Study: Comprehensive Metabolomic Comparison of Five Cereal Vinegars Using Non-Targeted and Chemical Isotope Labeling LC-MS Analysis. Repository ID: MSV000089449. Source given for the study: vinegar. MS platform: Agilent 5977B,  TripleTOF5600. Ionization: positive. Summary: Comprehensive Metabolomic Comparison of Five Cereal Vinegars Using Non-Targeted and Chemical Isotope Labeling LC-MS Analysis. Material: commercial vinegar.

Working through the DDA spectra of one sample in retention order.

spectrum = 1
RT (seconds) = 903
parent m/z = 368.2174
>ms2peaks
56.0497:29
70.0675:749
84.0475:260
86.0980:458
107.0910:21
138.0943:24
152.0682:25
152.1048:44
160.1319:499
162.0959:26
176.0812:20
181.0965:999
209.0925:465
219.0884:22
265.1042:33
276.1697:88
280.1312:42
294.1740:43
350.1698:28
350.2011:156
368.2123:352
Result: No annotation.

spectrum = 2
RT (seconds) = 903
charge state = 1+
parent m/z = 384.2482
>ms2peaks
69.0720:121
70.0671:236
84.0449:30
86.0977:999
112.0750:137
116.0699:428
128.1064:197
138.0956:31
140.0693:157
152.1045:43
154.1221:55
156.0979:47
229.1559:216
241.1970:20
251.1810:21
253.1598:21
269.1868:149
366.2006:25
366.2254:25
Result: Ion C19H34N3O5+, likely [M+H]+ of C19H33N3O5; structure open. Likely class: Carboxylic acids and derivatives. Estimated probability 0.97.
Ranked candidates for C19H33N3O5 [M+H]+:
- 0.06 CCC(C)C(NC(C)=O)C(=O)NC(C(=O)N1CCCC1C(=O)O)C(C)CC (in silico)
- 0.05 CCC(C)C(NC(C)=O)C(=O)NC(CC(C)C)C(=O)N1CCCC1C(=O)O (in silico)
- 0.89 none of these
Annotated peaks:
- 86.0977: C5H12N+
- 112.0750: C6H10NO+
- 116.0699: C5H10NO2+
- 128.1064: C7H14NO+
- 154.1221: C9H16NO+
- 229.1559: C11H21N2O3+
- 269.1868: C14H25N2O3+

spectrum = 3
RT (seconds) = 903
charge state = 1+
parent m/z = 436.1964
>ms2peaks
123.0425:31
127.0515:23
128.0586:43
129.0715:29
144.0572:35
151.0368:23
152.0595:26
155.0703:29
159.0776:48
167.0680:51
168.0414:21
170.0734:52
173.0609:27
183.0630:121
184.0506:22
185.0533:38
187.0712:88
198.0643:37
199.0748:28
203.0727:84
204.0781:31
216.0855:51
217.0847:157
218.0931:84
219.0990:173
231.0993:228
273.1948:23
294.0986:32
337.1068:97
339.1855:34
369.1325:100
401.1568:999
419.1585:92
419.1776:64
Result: Ion C22H30NO8+, likely [M+NH4]+ of C22H26O8; structure open. Estimated probability 0.95.
Ranked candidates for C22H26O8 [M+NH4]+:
- 0.23 syringaresinol, COc1cc(C2OCC3C(c4cc(OC)c(O)c(OC)c4)OCC23)cc(OC)c1O
- 0.08 COc1cc2c(c(OC)c1O)C1c3c(cc(OC)c(O)c3OC)OCC(C2)C1CO
- 0.04 COc1cc2c(c(OC)c1O)OCC1Cc3cc(OC)c(O)c(OC)c3C2C1CO
- 0.03 COc1cc(C2c3cc(OC)c(O)c(OC)c3C(O)C3(C)OC23C)cc(OC)c1O
- 0.62 none of these
Annotated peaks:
- 216.0855: C9H14NO5+
- 217.0847: C13H13O3+
- 337.1068: C20H17O5+ (loss of C2H13NO3)
- 369.1325: C21H21O6+ (loss of CH9NO2)
- 401.1568: C22H25O7+ (loss of H2O + NH3)

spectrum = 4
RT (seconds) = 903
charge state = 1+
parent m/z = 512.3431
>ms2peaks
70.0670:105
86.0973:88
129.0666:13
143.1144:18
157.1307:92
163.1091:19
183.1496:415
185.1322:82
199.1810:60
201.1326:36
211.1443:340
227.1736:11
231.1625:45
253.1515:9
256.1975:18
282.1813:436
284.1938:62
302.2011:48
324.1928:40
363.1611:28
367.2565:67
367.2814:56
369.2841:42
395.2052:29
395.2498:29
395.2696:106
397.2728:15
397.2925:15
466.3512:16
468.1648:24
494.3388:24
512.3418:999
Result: Ion C25H46N5O6+, likely [M+H]+ of C25H45N5O6; structure open. Likely class: Polypeptides. Estimated probability 0.94.
Annotated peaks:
- 86.0973: C5H12N+
- 163.1091: C6H15N2O3+
- 183.1496: C10H19N2O+
- 185.1322: C14H17+
- 199.1810: C11H23N2O+
- 211.1443: C11H19N2O2+
- 282.1813: C14H24N3O3+
- 284.1938: C9H26N5O5+
- 324.1928: C16H26N3O4+
- 367.2814: C17H39N2O6+
- 369.2841: C19H37N4O3+
- 512.3418: C25H46N5O6+ precursor

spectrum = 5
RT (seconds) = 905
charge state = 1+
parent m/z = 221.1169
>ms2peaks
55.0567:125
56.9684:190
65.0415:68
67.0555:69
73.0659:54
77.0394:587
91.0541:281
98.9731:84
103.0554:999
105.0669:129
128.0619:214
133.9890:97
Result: Ion C13H17O3+, likely [M+H]+ of C13H16O3; structure open. Estimated probability 0.91.
Annotated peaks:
- 67.0555: C5H7+
- 73.0659: C4H9O+
- 77.0394: C6H5+
- 91.0541: C7H7+
- 103.0554: C8H7+

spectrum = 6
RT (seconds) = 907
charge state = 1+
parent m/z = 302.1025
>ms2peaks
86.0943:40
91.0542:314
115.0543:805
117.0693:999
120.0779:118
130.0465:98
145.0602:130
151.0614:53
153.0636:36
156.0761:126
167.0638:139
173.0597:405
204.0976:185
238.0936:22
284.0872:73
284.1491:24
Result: Ion formula C16H16NO5+; adduct and structure open. Estimated probability 0.94.
Annotated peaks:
- 91.0542: C7H7+
- 115.0543: C9H7+
- 117.0693: C9H9+
- 173.0597: C11H9O2+

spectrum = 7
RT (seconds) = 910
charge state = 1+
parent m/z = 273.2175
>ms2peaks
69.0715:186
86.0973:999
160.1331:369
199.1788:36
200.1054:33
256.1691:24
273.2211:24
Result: Ion C14H29N2O3+, likely [M+H]+ of C14H28N2O3; structure open. Likely class: Carboxylic acids and derivatives. Estimated probability 0.99.
Annotated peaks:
- 86.0973: C5H12N+
- 160.1331: C8H18NO2+

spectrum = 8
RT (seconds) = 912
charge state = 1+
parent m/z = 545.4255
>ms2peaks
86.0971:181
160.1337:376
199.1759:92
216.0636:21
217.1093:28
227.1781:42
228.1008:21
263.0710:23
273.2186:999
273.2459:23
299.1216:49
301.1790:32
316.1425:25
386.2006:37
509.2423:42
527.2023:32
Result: Ion formula C28H57N4O6+; adduct and structure open. Likely class: Carboxylic acids and derivatives. Estimated probability 0.97.
Annotated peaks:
- 86.0971: C5H12N+
- 160.1337: C8H18NO2+
- 227.1781: C17H23+
- 273.2186: C14H29N2O3+
- 299.1216: C13H19N2O6+

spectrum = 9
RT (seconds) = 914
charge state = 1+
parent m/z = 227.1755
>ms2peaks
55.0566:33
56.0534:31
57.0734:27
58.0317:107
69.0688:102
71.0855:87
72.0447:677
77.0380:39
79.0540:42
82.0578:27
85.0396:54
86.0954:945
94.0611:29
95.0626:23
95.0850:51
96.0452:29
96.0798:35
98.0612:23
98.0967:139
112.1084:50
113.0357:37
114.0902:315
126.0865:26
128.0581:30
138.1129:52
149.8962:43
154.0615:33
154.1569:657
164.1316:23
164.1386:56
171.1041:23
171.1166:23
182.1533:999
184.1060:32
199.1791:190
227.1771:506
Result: Ion formula C12H23N2O2+; adduct and structure open. Likely class: Carboxylic acids and derivatives. Estimated probability 1.00.
Annotated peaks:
- 69.0688: C5H9+
- 71.0855: C5H11+
- 72.0447: C3H6NO+
- 79.0540: C6H7+
- 85.0396: C3H5N2O+
- 86.0954: C5H12N+
- 95.0850: C7H11+
- 98.0967: C6H12N+
- 114.0902: C6H12NO+
- 182.1533: C11H20NO+ (loss of CH3NO)
- 199.1791: C11H23N2O+ (loss of CO)
- 227.1771: C12H23N2O2+ precursor

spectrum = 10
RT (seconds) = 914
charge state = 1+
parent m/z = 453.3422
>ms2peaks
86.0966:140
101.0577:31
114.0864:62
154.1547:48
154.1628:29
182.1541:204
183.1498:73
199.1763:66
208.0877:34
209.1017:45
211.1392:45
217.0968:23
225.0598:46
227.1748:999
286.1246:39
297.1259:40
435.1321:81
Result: Ion formula C24H45N4O4+; adduct and structure open. Likely class: Carboxylic acids and derivatives. Estimated probability 0.99.
Annotated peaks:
- 86.0966: C5H12N+
- 182.1541: C11H20NO+
- 183.1498: C10H19N2O+
- 211.1392: C6H19N4O4+
- 227.1748: C12H23N2O2+

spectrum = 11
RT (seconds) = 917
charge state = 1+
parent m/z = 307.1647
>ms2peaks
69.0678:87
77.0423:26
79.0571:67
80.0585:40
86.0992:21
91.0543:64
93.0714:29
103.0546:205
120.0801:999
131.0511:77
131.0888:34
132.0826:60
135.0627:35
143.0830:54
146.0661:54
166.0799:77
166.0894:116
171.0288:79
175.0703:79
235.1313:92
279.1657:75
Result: Ion C16H23N2O4+, likely [M+H]+ of C16H22N2O4; structure open. Estimated probability 0.93.
Annotated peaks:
- 91.0543: C7H7+
- 103.0546: C8H7+
- 120.0801: C8H10N+
- 175.0703: C6H11N2O4+
- 235.1313: C14H19O3+ (loss of C2H4N2O)

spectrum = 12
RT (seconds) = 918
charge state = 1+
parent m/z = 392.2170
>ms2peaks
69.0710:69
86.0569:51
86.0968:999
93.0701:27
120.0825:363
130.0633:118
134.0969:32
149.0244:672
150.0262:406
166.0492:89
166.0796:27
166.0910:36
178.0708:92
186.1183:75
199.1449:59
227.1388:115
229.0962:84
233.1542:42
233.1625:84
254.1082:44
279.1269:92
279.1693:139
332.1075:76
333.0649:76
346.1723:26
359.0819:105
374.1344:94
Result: Ion C20H30N3O5+, likely [M+H]+ of C20H29N3O5; structure open. Likely class: Polypeptides. Estimated probability 0.95.
Ranked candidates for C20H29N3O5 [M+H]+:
- 0.16 CC(=O)NC(C)C(=O)NC(CC(C)C)C(=O)NC(Cc1ccccc1)C(=O)O (in silico)
- 0.84 none of these
Annotated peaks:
- 69.0710: C5H9+
- 86.0968: C5H12N+
- 149.0244: C8H5O3+
- 166.0492: C8H8NO3+
- 178.0708: C6H12NO5+
- 199.1449: C10H19N2O2+
- 227.1388: C11H19N2O3+
- 229.0962: C13H13N2O2+
- 233.1542: C15H21O2+
- 279.1693: C15H23N2O3+

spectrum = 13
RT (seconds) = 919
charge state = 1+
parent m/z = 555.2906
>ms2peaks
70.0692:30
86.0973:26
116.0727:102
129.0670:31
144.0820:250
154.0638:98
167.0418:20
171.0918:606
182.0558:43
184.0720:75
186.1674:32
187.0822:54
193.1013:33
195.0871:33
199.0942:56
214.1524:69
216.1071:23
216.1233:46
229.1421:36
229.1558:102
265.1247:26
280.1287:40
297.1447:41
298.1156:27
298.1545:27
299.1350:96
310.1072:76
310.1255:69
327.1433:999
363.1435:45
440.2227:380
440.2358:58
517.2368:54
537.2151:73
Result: Ion C28H39N6O6+, likely [M+H]+ of C28H38N6O6; structure open. Estimated probability 0.96.
Annotated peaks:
- 144.0820: C10H10N+
- 171.0918: C11H11N2+
- 182.0558: C7H8N3O3+
- 184.0720: C7H10N3O3+
- 187.0822: C6H11N4O3+
- 229.1558: C11H21N2O3+
- 299.1350: C12H19N4O5+
- 310.1072: C18H16NO4+

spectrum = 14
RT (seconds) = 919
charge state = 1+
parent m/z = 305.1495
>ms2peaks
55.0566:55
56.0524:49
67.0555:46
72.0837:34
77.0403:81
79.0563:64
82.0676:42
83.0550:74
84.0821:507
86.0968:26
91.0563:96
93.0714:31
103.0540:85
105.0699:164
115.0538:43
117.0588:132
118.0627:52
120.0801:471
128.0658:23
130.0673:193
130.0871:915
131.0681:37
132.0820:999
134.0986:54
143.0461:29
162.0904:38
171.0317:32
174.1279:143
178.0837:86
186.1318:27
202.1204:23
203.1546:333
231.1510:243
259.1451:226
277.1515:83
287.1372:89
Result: Ion formula C16H21N2O4+; adduct and structure open. Likely class: Carboxylic acids and derivatives. Estimated probability 0.99.
Annotated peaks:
- 67.0555: C5H7+
- 84.0821: C5H10N+
- 103.0540: C8H7+
- 105.0699: C8H9+
- 115.0538: C9H7+
- 120.0801: C8H10N+
- 130.0871: C6H12NO2+
- 132.0820: C9H10N+
- 174.1279: C12H16N+
- 203.1546: C13H19N2+
- 231.1510: C14H19N2O+ (loss of C2H2O3)
- 259.1451: C15H19N2O2+ (loss of CH2O2)
- 287.1372: C16H19N2O3+ (loss of H2O)

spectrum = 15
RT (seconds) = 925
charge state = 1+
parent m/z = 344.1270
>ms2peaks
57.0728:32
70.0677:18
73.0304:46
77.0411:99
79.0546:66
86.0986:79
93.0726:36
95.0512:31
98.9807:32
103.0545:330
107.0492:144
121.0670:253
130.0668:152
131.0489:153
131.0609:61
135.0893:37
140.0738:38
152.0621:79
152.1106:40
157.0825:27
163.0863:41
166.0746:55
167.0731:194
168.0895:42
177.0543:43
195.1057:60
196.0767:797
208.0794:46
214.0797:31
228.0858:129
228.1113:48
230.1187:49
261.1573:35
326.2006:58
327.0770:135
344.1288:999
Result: Ion formula C22H18NO3+; adduct and structure open. Estimated probability 0.95.
Annotated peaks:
- 79.0546: C6H7+
- 103.0545: C8H7+
- 107.0492: C7H7O+
- 131.0489: C9H7O+
- 177.0543: C10H9O3+
- 196.0767: C13H10NO+
- 344.1288: C22H18NO3+ precursor

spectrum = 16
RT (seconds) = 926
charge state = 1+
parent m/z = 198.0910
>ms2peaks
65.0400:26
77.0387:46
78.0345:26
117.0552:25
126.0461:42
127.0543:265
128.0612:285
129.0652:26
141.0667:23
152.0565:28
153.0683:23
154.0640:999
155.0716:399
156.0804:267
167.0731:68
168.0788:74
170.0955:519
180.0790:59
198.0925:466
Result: Ion C13H12NO+, likely [M+H]+ of C13H11NO; structure open. Likely class: Pyridines and derivatives. Estimated probability 0.95.
Annotated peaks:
- 77.0387: C6H5+
- 127.0543: C10H7+ (loss of C3H5NO)
- 154.0640: C11H8N+ (loss of C2H4O)
- 156.0804: C11H10N+ (loss of C2H2O)
- 170.0955: C12H12N+ (loss of CO)
- 198.0925: C13H12NO+ precursor

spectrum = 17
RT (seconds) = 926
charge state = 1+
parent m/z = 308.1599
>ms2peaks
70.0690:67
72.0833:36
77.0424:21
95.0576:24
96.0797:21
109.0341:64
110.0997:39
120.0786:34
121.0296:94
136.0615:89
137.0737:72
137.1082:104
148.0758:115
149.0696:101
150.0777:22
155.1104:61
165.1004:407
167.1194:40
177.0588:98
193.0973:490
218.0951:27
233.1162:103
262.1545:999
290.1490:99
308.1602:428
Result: Ion C15H22N3O4+, likely [M+H]+ of C15H21N3O4; structure open. Likely class: Carboxylic acids and derivatives. Estimated probability 0.93.
Annotated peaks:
- 121.0296: C7H5O2+
- 136.0615: C4H10NO4+
- 137.1082: C8H13N2+
- 148.0758: C9H10NO+
- 193.0973: C10H13N2O2+
- 262.1545: C14H20N3O2+ (loss of CH2O2)
- 290.1490: C15H20N3O3+ (loss of H2O)
- 308.1602: C15H22N3O4+ precursor

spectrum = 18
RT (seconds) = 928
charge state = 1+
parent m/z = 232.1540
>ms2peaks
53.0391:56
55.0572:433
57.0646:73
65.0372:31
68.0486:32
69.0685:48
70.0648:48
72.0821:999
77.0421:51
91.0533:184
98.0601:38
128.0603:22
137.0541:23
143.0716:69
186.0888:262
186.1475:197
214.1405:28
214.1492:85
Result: Ion formula C11H22NO4+; adduct and structure open. Likely class: Carboxylic acids and derivatives. Estimated probability 0.98.
Annotated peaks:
- 53.0391: C4H5+
- 70.0648: C4H8N+
- 72.0821: C4H10N+
- 91.0533: C7H7+
- 143.0716: C7H11O3+ (loss of C4H11NO)
- 186.1475: C10H20NO2+ (loss of CH2O2)
